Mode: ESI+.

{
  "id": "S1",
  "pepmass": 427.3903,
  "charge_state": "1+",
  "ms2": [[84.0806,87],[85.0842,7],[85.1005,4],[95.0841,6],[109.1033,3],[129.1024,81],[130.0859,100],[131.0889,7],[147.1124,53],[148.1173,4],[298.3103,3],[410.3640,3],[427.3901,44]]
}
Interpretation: C25H50N2O3, [M+H]+, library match (level 2). SMILES CCCCCCCCCCCCCCCCCCC(=O)NC(CCCCN)C(=O)O Chain, branch and double-bond positions are not determined. tR 7.2 min.
Peak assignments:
  427.3901 C25H51N2O3+ precursor
  410.3640 C25H48NO3+ loss of NH3
  298.3103 C19H40NO+
  147.1124 C6H15N2O2+
  130.0859 C6H12NO2+
  129.1024 C6H13N2O+
  84.0806 C5H10N+

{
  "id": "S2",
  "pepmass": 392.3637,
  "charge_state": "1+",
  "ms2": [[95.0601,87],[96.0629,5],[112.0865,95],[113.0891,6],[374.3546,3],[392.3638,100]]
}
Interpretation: Ion C24H46N3O+, likely [M+H]+ of C24H45N3O; structure open. Class: Fatty Acyls. tR 7.4 min.
Peak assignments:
  392.3638 C24H46N3O+ precursor
  112.0865 C5H10N3+
  95.0601 C5H7N2+

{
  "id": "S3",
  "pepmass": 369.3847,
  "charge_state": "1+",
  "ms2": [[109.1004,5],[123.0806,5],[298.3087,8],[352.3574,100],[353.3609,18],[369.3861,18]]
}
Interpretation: Ion C23H49N2O+, likely [M+H]+ of C23H48N2O; structure open. tR 7.4 min.
Peak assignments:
  369.3861 C23H49N2O+ precursor
  352.3574 C23H46NO+ loss of NH3
  298.3087 C19H40NO+ loss of C4H9N
  123.0806 C8H11O+
  109.1004 C8H13+

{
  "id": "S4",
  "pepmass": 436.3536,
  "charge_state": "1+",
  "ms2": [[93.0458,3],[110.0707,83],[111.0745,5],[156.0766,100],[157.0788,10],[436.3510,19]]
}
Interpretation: [M+H]+ of His-C19:0 (C25H45N3O3); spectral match. CCCCCCCCCCCCCCCCCCC(=O)NC(Cc1ncc[nH]1)C(=O)O Chain isomers are possible. tR 7.8 min.
Peak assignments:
  436.3510 C25H46N3O3+ precursor
  156.0766 C6H10N3O2+
  110.0707 C5H8N3+

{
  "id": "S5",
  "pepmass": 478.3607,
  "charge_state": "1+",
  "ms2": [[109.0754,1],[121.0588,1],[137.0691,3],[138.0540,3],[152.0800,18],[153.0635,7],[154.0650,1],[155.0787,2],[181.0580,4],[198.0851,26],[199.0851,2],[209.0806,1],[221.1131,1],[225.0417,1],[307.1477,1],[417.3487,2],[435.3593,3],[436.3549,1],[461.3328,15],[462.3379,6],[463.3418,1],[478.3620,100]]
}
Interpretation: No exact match. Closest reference: Citrulline-C15:0, CCCCCCCCCCCCCCC(=O)NC(CCCNC(N)=O)C(=O)O ([M+Na]+ 422.2989), shifted by +56.0626 (+C4H8). Ion C25H49N3NaO4+, neutral C25H49N3O4. The link is tentative. tR 8.3 min.
Peak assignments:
  478.3620 C25H49N3NaO4+ precursor
  461.3328 C25H46N2NaO4+ loss of NH3
  198.0851 C6H13N3NaO3+
  181.0580 C6H10N2NaO3+
  155.0787 C5H12N2NaO2+
  153.0635 C5H10N2NaO2+
  152.0800 C5H11N3NaO+
  138.0540 C7H8NO2+
  137.0691 C5H10N2NaO+
  109.0754 C6H9N2+

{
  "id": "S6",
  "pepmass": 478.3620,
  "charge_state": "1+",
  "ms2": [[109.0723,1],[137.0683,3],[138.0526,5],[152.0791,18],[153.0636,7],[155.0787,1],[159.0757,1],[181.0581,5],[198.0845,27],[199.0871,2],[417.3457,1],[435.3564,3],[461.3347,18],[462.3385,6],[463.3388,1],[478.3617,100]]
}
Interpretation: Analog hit: Citrulline-C15:0 | CCCCCCCCCCCCCCC(=O)NC(CCCNC(N)=O)C(=O)O | [M+Na]+ | delta +56.0626 | +C4H8. So [M+Na]+ of C25H49N3O4. The link is tentative. tR 8.3 min.
Peak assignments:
  478.3617 C25H49N3NaO4+ precursor
  461.3347 C25H46N2NaO4+ loss of NH3
  435.3564 C24H48N2NaO3+ loss of HNCO
  417.3457 C24H46N2NaO2+ loss of CH3NO2
  198.0845 C6H13N3NaO3+
  181.0581 C6H10N2NaO3+
  155.0787 C5H12N2NaO2+
  153.0636 C5H10N2NaO2+
  152.0791 C5H11N3NaO+
  138.0526 C5H9NNaO2+
  137.0683 C5H10N2NaO+

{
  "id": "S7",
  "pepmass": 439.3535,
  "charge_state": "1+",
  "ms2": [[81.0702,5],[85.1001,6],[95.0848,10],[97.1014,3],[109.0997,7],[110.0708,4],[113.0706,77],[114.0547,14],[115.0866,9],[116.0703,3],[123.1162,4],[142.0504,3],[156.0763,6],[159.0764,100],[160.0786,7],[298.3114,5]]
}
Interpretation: Ion formula C25H47N2O4+; adduct and structure open. Class: Carboxylic acids and derivatives. tR 8.3 min.
Peak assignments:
  298.3114 C19H40NO+
  159.0764 C6H11N2O3+
  115.0866 C5H11N2O+
  114.0547 C5H8NO2+
  113.0706 C5H9N2O+
  95.0848 C7H11+
  85.1001 C6H13+
  81.0702 C6H9+

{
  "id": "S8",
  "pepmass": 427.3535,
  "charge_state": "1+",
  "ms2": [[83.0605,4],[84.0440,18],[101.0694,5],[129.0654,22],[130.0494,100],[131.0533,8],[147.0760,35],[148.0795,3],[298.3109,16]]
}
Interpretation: Ion formula C24H47N2O4+; adduct and structure open. Class: Carboxylic acids and derivatives. tR 8.4 min.
Peak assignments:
  298.3109 C19H40NO+
  147.0760 C5H11N2O3+
  130.0494 C5H8NO3+
  129.0654 C5H9N2O2+
  84.0440 C4H6NO+

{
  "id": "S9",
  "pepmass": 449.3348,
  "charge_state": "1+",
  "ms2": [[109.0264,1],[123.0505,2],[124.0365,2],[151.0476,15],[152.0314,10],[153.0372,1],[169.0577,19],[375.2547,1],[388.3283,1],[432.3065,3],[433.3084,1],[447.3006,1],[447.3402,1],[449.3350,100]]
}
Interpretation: Ion C24H46N2NaO4+, likely [M+Na]+ of C24H46N2O4; structure open. Class: Carboxylic acids and derivatives. tR 8.4 min.
Structure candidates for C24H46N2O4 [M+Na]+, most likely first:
  19% 5-amino-2-(nonadecanoylamino)-5-oxopentanoic acid, CCCCCCCCCCCCCCCCCCC(=O)NC(CCC(N)=O)C(=O)O (in silico)
  81% something else
Peak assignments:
  449.3350 C24H46N2NaO4+ precursor
  432.3065 C24H43NNaO4+ loss of NH3
  169.0577 C5H10N2NaO3+
  152.0314 C5H7NNaO3+
  151.0476 C5H8N2NaO2+
  124.0365 C4H7NNaO2+
  109.0264 C4H6NaO2+

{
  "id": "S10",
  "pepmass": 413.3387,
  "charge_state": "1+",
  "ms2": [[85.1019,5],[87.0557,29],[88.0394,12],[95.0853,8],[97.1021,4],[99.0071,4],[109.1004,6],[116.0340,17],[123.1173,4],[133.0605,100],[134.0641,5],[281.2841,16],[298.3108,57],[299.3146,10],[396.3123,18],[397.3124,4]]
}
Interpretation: [M+H]+ of Asn-C19:0 (C23H44N2O4); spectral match. CCCCCCCCCCCCCCCCCCC(=O)NC(CC(N)=O)C(=O)O Chain, branch and double-bond positions are not determined. tR 8.4 min.
Peak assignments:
  298.3108 C19H40NO+
  281.2841 C19H37O+
  133.0605 C4H9N2O3+
  123.1173 C9H15+
  116.0340 C4H6NO3+
  109.1004 C8H13+
  99.0071 C4H3O3+
  95.0853 C7H11+
  88.0394 C3H6NO2+
  87.0557 C3H7N2O+
  85.1019 C6H13+

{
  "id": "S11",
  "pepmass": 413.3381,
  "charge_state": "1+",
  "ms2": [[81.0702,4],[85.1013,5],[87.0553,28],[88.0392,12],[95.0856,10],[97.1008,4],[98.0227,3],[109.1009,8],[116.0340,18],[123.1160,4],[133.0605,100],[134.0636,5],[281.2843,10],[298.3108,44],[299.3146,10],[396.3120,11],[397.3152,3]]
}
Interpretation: Neutral formula C23H44N2O4 ([M+H]+); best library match Asn-C19:0, SMILES CCCCCCCCCCCCCCCCCCC(=O)NC(CC(N)=O)C(=O)O. Branching and double-bond position are not determined by this spectrum. tR 8.4 min.
Peak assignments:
  396.3120 C23H42NO4+ loss of NH3
  298.3108 C19H40NO+
  281.2843 C19H37O+
  133.0605 C4H9N2O3+
  123.1160 C9H15+
  116.0340 C4H6NO3+
  109.1009 C8H13+
  98.0227 C4H4NO2+
  97.1008 C7H13+
  95.0856 C7H11+
  88.0392 C3H6NO2+
  87.0553 C3H7N2O+
  85.1013 C6H13+
  81.0702 C6H9+

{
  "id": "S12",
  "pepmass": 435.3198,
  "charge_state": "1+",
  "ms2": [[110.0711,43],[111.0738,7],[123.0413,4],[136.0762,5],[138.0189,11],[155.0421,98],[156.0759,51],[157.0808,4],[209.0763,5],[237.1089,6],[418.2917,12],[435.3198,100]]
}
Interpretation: Ion C23H44N2NaO4+, likely [M+Na]+ of C23H44N2O4; structure open. Class: Carboxylic acids and derivatives. Another ion of the same compound would help confirm this. tR 8.5 min.
Peak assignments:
  435.3198 C23H44N2NaO4+ precursor
  418.2917 C23H41NNaO4+ loss of NH3
  237.1089 C11H18NaO4+
  155.0421 C4H8N2NaO3+
  138.0189 C6H4NO3+
  136.0762 C8H10NO+
  123.0413 C5H8NaO2+

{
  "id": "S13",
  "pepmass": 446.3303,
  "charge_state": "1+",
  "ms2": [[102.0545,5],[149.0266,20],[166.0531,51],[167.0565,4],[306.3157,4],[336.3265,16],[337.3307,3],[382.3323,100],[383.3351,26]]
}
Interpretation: Ion C24H48NO4S+, likely [M+H]+ of C24H47NO4S; structure open. tR 8.5 min.
Structure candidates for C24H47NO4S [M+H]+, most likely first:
  17% CCCCCCCCCCCCCCCCCCC(=O)NC(CCS(C)=O)C(=O)O (in silico)
  83% something else
Peak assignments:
  382.3323 C23H44NO3+ loss of CH4OS
  336.3265 C22H42NO+
  306.3157 C21H40N+
  166.0531 C5H12NO3S+
  149.0266 C5H9O3S+
  102.0545 C4H8NO2+

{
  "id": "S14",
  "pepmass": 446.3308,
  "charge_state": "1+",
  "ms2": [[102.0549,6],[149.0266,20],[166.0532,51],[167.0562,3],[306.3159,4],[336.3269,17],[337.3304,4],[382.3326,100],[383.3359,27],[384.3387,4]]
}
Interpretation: Ion formula C24H48NO4S+; adduct and structure open. Class: Carboxylic acids and derivatives. tR 8.5 min.
Peak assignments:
  382.3326 C23H44NO3+ loss of CH4OS
  336.3269 C22H42NO+
  306.3159 C21H40N+
  166.0532 C5H12NO3S+
  149.0266 C5H9O3S+
  102.0549 C4H8NO2+

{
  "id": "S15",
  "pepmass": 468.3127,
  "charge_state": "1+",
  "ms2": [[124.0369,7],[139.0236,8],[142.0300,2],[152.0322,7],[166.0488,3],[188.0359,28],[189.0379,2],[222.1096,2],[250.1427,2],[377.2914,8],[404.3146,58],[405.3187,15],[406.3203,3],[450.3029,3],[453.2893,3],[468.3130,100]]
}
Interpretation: Ion C24H47NNaO4S+, likely [M+Na]+ of C24H47NO4S; structure open. Class: Carboxylic acids and derivatives. tR 8.5 min.
Structure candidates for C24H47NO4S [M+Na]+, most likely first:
  13% CCCCCCCCCCCCCCCCCCC(=O)NC(CCS(C)=O)C(=O)O (in silico)
  87% something else
Peak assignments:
  468.3130 C24H47NNaO4S+ precursor
  404.3146 C23H43NNaO3+ loss of CH4OS
  152.0322 C5H7NNaO3+
  124.0369 C4H7NNaO2+

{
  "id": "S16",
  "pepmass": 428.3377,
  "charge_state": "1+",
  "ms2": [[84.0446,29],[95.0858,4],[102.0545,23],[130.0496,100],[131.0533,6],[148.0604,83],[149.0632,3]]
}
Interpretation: C24H45NO5, seen as [M+H]+. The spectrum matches Glu-C19:0, CCCCCCCCCCCCCCCCCCC(=O)NC(CCC(=O)O)C(=O)O (MSI level 2). The spectrum does not place double bonds or branches. tR 8.5 min.
Peak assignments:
  148.0604 C5H10NO4+
  130.0496 C5H8NO3+
  102.0545 C4H8NO2+
  95.0858 C7H11+
  84.0446 C4H6NO+

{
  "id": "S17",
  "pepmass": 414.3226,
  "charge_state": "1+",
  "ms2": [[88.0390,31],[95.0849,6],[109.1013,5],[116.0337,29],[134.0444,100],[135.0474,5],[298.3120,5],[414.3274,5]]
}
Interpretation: Ion formula C23H44NO5+; adduct and structure open. Class: Carboxylic acids and derivatives. tR 8.6 min.
Peak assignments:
  134.0444 C4H8NO4+
  116.0337 C4H6NO3+
  109.1013 C8H13+
  95.0849 C7H11+
  88.0390 C3H6NO2+

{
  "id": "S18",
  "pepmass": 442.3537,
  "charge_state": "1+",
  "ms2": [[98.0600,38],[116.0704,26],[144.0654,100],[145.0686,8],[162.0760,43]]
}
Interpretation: Ion formula C25H48NO5+; adduct and structure open. tR 8.6 min.
Peak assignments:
  162.0760 C6H12NO4+
  144.0654 C6H10NO3+
  116.0704 C5H10NO2+
  98.0600 C5H8NO+

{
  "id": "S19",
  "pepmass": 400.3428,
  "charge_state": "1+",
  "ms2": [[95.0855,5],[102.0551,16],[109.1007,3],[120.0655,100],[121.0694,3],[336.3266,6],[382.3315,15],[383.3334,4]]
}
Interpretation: C23H45NO4, [M+H]+, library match (level 2). SMILES CCCCCCCCCCCCCCCCCCC(=O)NC(C(=O)O)C(C)O The spectrum does not place double bonds or branches. tR 8.7 min.
Peak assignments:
  382.3315 C23H44NO3+ loss of H2O
  336.3266 C22H42NO+ loss of CH2O2 + H2O
  120.0655 C4H10NO3+
  109.1007 C8H13+
  102.0551 C4H8NO2+
  95.0855 C7H11+

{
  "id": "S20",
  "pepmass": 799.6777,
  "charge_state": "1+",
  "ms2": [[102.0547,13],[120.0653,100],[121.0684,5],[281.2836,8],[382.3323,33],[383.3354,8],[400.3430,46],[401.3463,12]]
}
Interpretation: Ion formula C46H91N2O8+; adduct and structure open. Class: Carboxylic acids and derivatives. Another ion of the same compound would help confirm this. tR 8.7 min.
Peak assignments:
  400.3430 C23H46NO4+
  382.3323 C23H44NO3+
  281.2836 C19H37O+
  120.0653 C4H10NO3+
  102.0547 C4H8NO2+

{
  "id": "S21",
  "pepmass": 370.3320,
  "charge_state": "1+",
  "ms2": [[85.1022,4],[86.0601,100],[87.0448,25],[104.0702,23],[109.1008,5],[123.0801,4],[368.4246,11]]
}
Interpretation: Ion C22H44NO3+, likely [M+H]+ of C22H43NO3; structure open. tR 8.7 min.
Structure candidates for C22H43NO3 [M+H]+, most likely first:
  24% N-Stearoyl GABA, CCCCCCCCCCCCCCCCCC(=O)NCCCC(=O)O
  76% something else
Peak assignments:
  109.1008 C8H13+
  104.0702 C4H10NO2+
  87.0448 C4H7O2+
  86.0601 C4H8NO+

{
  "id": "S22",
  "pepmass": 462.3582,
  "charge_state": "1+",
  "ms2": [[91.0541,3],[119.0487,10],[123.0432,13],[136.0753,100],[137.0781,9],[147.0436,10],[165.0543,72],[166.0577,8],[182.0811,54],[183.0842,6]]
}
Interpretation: Ion formula C28H48NO4+; adduct and structure open. Class: Carboxylic acids and derivatives. tR 8.8 min.
Peak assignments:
  182.0811 C9H12NO3+
  165.0543 C9H9O3+
  147.0436 C9H7O2+
  136.0753 C8H10NO+
  123.0432 C7H7O2+
  119.0487 C8H7O+

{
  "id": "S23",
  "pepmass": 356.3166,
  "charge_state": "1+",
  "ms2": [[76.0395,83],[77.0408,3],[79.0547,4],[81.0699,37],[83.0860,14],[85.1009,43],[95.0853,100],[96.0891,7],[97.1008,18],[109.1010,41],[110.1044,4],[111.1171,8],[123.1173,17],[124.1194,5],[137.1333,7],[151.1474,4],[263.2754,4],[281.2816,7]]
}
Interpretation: Ion formula C21H42NO3+; adduct and structure open. Class: Carboxylic acids and derivatives. tR 8.9 min.
Peak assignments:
  151.1474 C11H19+
  123.1173 C9H15+
  111.1171 C8H15+
  109.1010 C8H13+
  97.1008 C7H13+
  95.0853 C7H11+
  85.1009 C6H13+
  83.0860 C6H11+
  81.0699 C6H9+
  76.0395 C2H6NO2+

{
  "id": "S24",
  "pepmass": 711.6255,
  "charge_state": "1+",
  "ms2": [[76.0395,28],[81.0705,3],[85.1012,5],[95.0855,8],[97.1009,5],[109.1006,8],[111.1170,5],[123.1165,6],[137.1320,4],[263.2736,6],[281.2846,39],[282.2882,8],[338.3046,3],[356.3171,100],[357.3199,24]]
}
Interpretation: Ion formula C42H83N2O6+; adduct and structure open. tR 8.9 min.
Peak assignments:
  356.3171 C24H40N2+•
  281.2846 C19H37O+
  263.2736 C19H35+
  137.1320 C10H17+
  123.1165 C9H15+
  111.1170 C8H15+
  109.1006 C8H13+
  97.1009 C7H13+
  95.0855 C7H11+
  85.1012 C6H13+
  76.0395 C2H6NO2+

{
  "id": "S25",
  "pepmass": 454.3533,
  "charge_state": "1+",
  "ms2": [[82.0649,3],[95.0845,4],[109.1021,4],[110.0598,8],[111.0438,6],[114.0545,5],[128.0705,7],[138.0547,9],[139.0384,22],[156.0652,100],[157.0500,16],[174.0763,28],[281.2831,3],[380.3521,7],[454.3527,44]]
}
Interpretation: Best ion formula, uncertain: C26H48NO5+. tR 9.1 min.
Peak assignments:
  454.3527 C26H48NO5+ precursor
  380.3521 C24H46NO2+ loss of C2H2O3
  174.0763 C7H12NO4+
  157.0500 C7H9O4+
  156.0652 C7H10NO3+
  139.0384 C7H7O3+
  138.0547 C7H8NO2+
  128.0705 C6H10NO2+
  114.0545 C5H8NO2+
  111.0438 C6H7O2+
  110.0598 C6H8NO+

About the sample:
Acquired on: maXis
Study design: Crude synthetic mixtures of N-acyl amides, made with fatty acids of different chain lengths and unsaturation, were analysed by LC-MS/MS. The spectra serve as reference standards for reverse metabolomics searches of public datasets. There is no biological comparison.
Run details: run type: standard; method: LC-MS/MS positive mode, maXis Q-ToF; material: synthetic N-acyl amide mixture from C19:0 fatty acid
Title: Synthetic mixtures of acyl amides
Accession: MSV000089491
